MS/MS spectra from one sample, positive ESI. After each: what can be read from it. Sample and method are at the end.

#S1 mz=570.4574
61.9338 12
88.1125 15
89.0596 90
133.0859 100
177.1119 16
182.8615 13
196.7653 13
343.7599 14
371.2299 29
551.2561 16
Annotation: Ion C29H64NO9+, likely [M+NH4]+ of C29H60O9; structure open. Likely class: Organooxygen compounds. (p = 0.92). RT 16.8 min. Energy setting: 30.
Annotated peaks: m/z 89.0596 C4H9O2+; m/z 133.0859 C6H13O3+; m/z 177.1119 C8H17O4+
Ranked candidates for C29H60O9 [M+NH4]+: 26% CCCCCCCCCCCC(C)OCCOCCOCCOCCOCCOCCOCCOCCO; 14% CCCCCCCCCCCCCOCCOCCOCCOCCOCCOCCOCCOCCO; 4% CCCCCCCCCCC(CC)OCCOCCOCCOCCOCCOCCOCCOCCO (in silico); 3% CCCCCCC(CCCCCC)OCCOCCOCCOCCOCCOCCOCCOCCO (in silico); 53% none of these

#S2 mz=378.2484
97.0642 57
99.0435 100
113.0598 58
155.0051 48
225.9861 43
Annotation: Ion formula C18H36NO7+; adduct and structure open. (p = 0.92). RT 16.8 min. Energy setting: 30.
Annotated peaks: m/z 97.0642 C6H9O+; m/z 99.0435 C5H7O2+; m/z 113.0598 C6H9O2+

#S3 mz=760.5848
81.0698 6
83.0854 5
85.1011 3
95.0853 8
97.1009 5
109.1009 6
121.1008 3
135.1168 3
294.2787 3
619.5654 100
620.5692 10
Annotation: Level 3: PE 37:1 | C42H82NO8P | [M+H]+. RT 16.8 min. Energy setting: 30.
Annotated peaks: m/z 81.0698 C6H9+; m/z 83.0854 C6H11+; m/z 95.0853 C7H11+; m/z 97.1009 C7H13+; m/z 109.1009 C8H13+; m/z 619.5654 C40H75O4+

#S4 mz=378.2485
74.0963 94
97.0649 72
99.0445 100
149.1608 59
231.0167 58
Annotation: Ion formula C18H36NO7+; adduct and structure open. (p = 0.90). RT 16.9 min. Energy setting: 30.
Annotated peaks: m/z 74.0963 C4H12N+; m/z 97.0649 C6H9O+; m/z 99.0445 C5H7O2+

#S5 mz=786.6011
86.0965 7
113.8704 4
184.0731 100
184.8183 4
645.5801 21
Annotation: Ion formula C44H85NO8P+; adduct and structure open. Likely class: Glycerophospholipids. (p = 1.00). RT 16.8 min. Energy setting: 30.
Annotated peaks: m/z 86.0965 C5H12N+; m/z 184.0731 C5H15NO4P+; m/z 645.5801 C42H77O4+

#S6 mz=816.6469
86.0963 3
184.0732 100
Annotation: Ion C46H91NO8P+, likely [M+H]+ of C46H90NO8P; structure open. Likely class: Glycerophospholipids. (p = 0.99). RT 16.8 min. Energy setting: 30.
Annotated peaks: m/z 184.0732 C5H15NO4P+

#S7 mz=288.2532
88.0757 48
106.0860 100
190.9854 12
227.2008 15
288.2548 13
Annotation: [M+H]+ of C16H33NO3: Lauryl diethanolamide, CCCCCCCCCCCC(=O)N(CCO)CCO, or an isomer much like it. Likely class: Fatty Acyls. (p = 0.99). RT 16.8 min. Energy setting: 30.
Annotated peaks: m/z 88.0757 C4H10NO+; m/z 106.0860 C4H12NO2+; m/z 227.2008 C14H27O2+ (loss of C2H7NO); m/z 288.2548 C16H34NO3+ precursor
Ranked candidates for C16H33NO3 [M+H]+: 16% Lauryl diethanolamide, CCCCCCCCCCCC(=O)N(CCO)CCO; 84% none of these

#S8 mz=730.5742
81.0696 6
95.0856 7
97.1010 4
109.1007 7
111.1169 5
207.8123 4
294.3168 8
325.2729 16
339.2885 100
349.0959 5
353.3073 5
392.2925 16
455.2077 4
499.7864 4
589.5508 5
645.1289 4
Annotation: Ion formula C41H81NO7P+; adduct and structure open. Likely class: Glycerophospholipids. (p = 1.00). RT 16.9 min. Energy setting: 30.
Annotated peaks: m/z 81.0696 C6H9+; m/z 95.0856 C7H11+; m/z 97.1010 C7H13+; m/z 109.1007 C8H13+; m/z 111.1169 C8H15+; m/z 325.2729 C20H37O3+; m/z 339.2885 C21H39O3+; m/z 392.2925 C20H43NO4P+

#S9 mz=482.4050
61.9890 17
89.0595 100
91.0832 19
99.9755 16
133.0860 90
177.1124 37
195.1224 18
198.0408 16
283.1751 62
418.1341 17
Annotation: Ion C25H56NO7+, likely [M+NH4]+ of C25H52O7; structure open. Likely class: Organooxygen compounds. (p = 0.90). RT 16.7 min. Energy setting: 30.
Annotated peaks: m/z 195.1224 C8H19O5+; m/z 283.1751 C12H27O7+
Ranked candidates for C25H52O7 [M+NH4]+: 28% CCCCCCCCCCCCCOCCOCCOCCOCCOCCOCCO; 6% CCCCCCCCCCCC(C)OCCOCCOCCOCCOCCOCCO (in silico); 66% none of these

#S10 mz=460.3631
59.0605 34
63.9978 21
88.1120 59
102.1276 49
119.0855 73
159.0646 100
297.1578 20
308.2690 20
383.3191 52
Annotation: Ion formula C25H50NO6+; adduct and structure open. (p = 0.96). RT 16.9 min. Energy setting: 30.
Annotated peaks: m/z 119.0855 C9H11+; m/z 159.0646 C7H11O4+

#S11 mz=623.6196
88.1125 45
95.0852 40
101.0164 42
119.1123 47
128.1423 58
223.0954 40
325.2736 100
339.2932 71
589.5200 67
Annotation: Not annotated. RT 16.7 min. Energy setting: 30.

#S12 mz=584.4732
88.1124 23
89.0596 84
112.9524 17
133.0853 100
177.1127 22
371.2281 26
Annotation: Ion formula C30H66NO9+; adduct and structure open. (p = 0.97). RT 16.8 min. Energy setting: 30.
Annotated peaks: m/z 89.0596 C4H9O2+; m/z 133.0853 C6H13O3+; m/z 177.1127 C8H17O4+

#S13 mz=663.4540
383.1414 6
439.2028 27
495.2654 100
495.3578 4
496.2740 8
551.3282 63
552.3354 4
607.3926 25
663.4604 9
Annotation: Level 2: Tris(2,4-di-tert-butylphenyl)phosphate | C42H63O4P | [M+H]+ | CC(C)(C)c1ccc(OP(=O)(Oc2ccc(C(C)(C)C)cc2C(C)(C)C)Oc2ccc(C(C)(C)C)cc2C(C)(C)C)c(C(C)(C)C)c1. Belongs to Organic acids and derivatives / Organic phosphoric acids and derivatives. RT 16.8 min. Energy setting: 30.
Annotated peaks: m/z 439.2028 C26H32O4P+; m/z 495.2654 C30H40O4P+; m/z 551.3282 C34H48O4P+; m/z 663.4604 C42H64O4P+ precursor

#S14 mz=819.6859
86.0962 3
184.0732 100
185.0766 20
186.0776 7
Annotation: No confident match or formula. RT 16.8 min. Energy setting: 30.

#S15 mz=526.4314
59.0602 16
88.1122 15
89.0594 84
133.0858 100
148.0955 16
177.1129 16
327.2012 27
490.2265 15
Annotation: Ion C27H60NO8+, likely [M+NH4]+ of C27H56O8; structure open. Likely class: Organooxygen compounds. (p = 0.96). RT 16.8 min. Energy setting: 30.
Annotated peaks: m/z 327.2012 C14H31O8+
Ranked candidates for C27H56O8 [M+NH4]+: 19% CCCCCCCCCCCCCOCCOCCOCCOCCOCCOCCOCCO; 10% CCCCCCCCCCCC(C)OCCOCCOCCOCCOCCOCCOCCO (in silico); 71% none of these

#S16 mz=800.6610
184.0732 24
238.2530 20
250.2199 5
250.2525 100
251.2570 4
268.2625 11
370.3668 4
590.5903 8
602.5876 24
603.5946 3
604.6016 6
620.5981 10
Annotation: Lipid HexCer 40:1;O3 (C46H89NO9, [M+H]+); chains and positions are not fixed. (p = 0.95). RT 16.7 min. Energy setting: 30.
Annotated peaks: m/z 184.0732 C9H12O4+•; m/z 238.2530 C16H32N+; m/z 250.2525 C17H32N+; m/z 268.2625 C17H34NO+; m/z 602.5876 C40H76NO2+; m/z 604.6016 C40H78NO2+; m/z 620.5981 C40H78NO3+

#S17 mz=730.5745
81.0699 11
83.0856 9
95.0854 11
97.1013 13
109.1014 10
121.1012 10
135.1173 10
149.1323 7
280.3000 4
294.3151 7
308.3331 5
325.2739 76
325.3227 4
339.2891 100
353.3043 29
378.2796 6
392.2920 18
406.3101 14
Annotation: Ion formula C41H81NO7P+; adduct and structure open. Likely class: Glycerophospholipids. (p = 1.00). RT 16.8 min. Energy setting: 30.
Annotated peaks: m/z 81.0699 C6H9+; m/z 83.0856 C6H11+; m/z 95.0854 C7H11+; m/z 97.1013 C7H13+; m/z 109.1014 C8H13+; m/z 121.1012 C9H13+; m/z 135.1173 C10H15+; m/z 149.1323 C11H17+; m/z 280.3000 C19H38N+; m/z 294.3151 C20H40N+; m/z 325.2739 C20H37O3+; m/z 339.2891 C21H39O3+; m/z 353.3043 C22H41O3+; m/z 392.2920 C20H43NO4P+

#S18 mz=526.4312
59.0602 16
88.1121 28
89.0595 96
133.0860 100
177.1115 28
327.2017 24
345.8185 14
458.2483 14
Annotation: Ion formula C27H60NO8+; adduct and structure open. (p = 0.99). RT 16.9 min. Energy setting: 30.
Annotated peaks: m/z 327.2017 C14H31O8+

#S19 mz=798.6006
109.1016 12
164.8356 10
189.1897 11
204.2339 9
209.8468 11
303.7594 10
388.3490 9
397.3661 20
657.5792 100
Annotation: Fragments are those of a phosphatidylethanolamine. Mass fits PE 40:3, C45H84NO8P, as [M+H]+. RT 16.9 min. Energy setting: 30.
Annotated peaks: m/z 109.1016 C8H13+; m/z 397.3661 C25H49O3+; m/z 657.5792 C43H77O4+

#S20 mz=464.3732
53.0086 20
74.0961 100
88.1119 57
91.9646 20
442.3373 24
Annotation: Ion formula C28H50NO4+; adduct and structure open. (p = 0.92). RT 16.9 min. Energy setting: 30.
Annotated peaks: m/z 74.0961 C4H12N+; m/z 88.1119 C5H14N+

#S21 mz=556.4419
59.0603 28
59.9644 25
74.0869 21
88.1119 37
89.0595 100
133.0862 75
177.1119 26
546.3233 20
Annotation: Ion formula C28H62NO9+; adduct and structure open. (p = 0.91). RT 16.8 min. Energy setting: 30.
Annotated peaks: m/z 89.0595 C4H9O2+; m/z 133.0862 C6H13O3+; m/z 177.1119 C8H17O4+

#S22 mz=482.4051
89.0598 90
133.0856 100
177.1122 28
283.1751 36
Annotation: Ion C25H56NO7+, likely [M+NH4]+ of C25H52O7; structure open. (p = 0.93). RT 16.8 min. Energy setting: 30.
Annotated peaks: m/z 283.1751 C12H27O7+
Ranked candidates for C25H52O7 [M+NH4]+: 28% CCCCCCCCCCCCCOCCOCCOCCOCCOCCOCCO; 6% CCCCCCCCCCCC(C)OCCOCCOCCOCCOCCOCCO (in silico); 66% none of these

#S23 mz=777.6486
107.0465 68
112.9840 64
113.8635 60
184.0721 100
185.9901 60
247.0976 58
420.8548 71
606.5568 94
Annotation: Unassigned. RT 16.8 min. Energy setting: 30.

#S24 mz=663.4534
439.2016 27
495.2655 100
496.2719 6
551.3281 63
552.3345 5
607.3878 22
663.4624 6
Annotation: Level 2: Tris(2,4-di-tert-butylphenyl)phosphate | C42H63O4P | [M+H]+ | CC(C)(C)c1ccc(OP(=O)(Oc2ccc(C(C)(C)C)cc2C(C)(C)C)Oc2ccc(C(C)(C)C)cc2C(C)(C)C)c(C(C)(C)C)c1. Belongs to Organic acids and derivatives > Organic phosphoric acids and derivatives. RT 16.7 min. Energy setting: 30.
Annotated peaks: m/z 439.2016 C26H32O4P+; m/z 495.2655 C30H40O4P+; m/z 551.3281 C34H48O4P+

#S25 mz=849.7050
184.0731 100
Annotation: Ion formula C47H98N2O8P+; adduct and structure open. (p = 0.95). RT 16.8 min. Energy setting: 30.
Annotated peaks: m/z 184.0731 C5H15NO4P+

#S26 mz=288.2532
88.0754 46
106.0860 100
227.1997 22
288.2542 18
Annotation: [M+H]+ of C16H33NO3: Lauryl diethanolamide, CCCCCCCCCCCC(=O)N(CCO)CCO, or an isomer much like it. Likely class: Fatty Acyls. (p = 0.99). RT 16.9 min. Energy setting: 30.
Annotated peaks: m/z 88.0754 C4H10NO+; m/z 106.0860 C4H12NO2+; m/z 227.1997 C14H27O2+ (loss of C2H7NO); m/z 288.2542 C16H34NO3+ precursor
Ranked candidates for C16H33NO3 [M+H]+: 16% Lauryl diethanolamide, CCCCCCCCCCCC(=O)N(CCO)CCO; 84% none of these

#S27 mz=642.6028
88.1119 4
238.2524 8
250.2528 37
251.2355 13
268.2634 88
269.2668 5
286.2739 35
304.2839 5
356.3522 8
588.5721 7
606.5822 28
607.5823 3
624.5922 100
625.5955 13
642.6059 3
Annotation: Lipid Cer 39:0;O4 (C39H79NO5, [M+H]+); chains and positions are not fixed. (p = 0.99). RT 16.8 min. Energy setting: 30.
Annotated peaks: m/z 238.2524 C16H32N+; m/z 250.2528 C17H32N+; m/z 268.2634 C17H34NO+; m/z 286.2739 C17H36NO2+; m/z 304.2839 C17H38NO3+; m/z 356.3522 C22H46NO2+; m/z 588.5721 C39H74NO2+ (loss of 3 H2O); m/z 606.5822 C39H76NO3+ (loss of 2 H2O); m/z 624.5922 C39H78NO4+ (loss of H2O); m/z 642.6059 C39H80NO5+ precursor

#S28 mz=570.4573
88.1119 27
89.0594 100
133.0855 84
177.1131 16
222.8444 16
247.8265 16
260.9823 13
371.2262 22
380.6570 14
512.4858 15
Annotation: Ion formula C29H64NO9+; adduct and structure open. Likely class: Organooxygen compounds. (p = 0.97). RT 16.9 min. Energy setting: 30.
Annotated peaks: m/z 89.0594 C4H9O2+; m/z 133.0855 C6H13O3+; m/z 371.2262 C16H35O9+

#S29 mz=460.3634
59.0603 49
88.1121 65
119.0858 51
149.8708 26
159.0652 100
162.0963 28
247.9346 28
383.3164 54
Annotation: Ion formula C25H50NO6+; adduct and structure open. (p = 0.96). RT 16.8 min. Energy setting: 30.
Annotated peaks: m/z 119.0858 C9H11+; m/z 159.0652 C7H11O4+

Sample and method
Organism or sample type: Caenorhabditis elegans
MS platform: Thermo Orbitrap ID-X Tribrid
Run details: method: positive mode lipidomics, C18; genotype: osm-8(dr170) mutant; medium: NGM plates with OP50, 51 mM NaCl; time: day 1 adult; material: whole worms (day 1 adults); sample source: C.Elegans tissue
Title: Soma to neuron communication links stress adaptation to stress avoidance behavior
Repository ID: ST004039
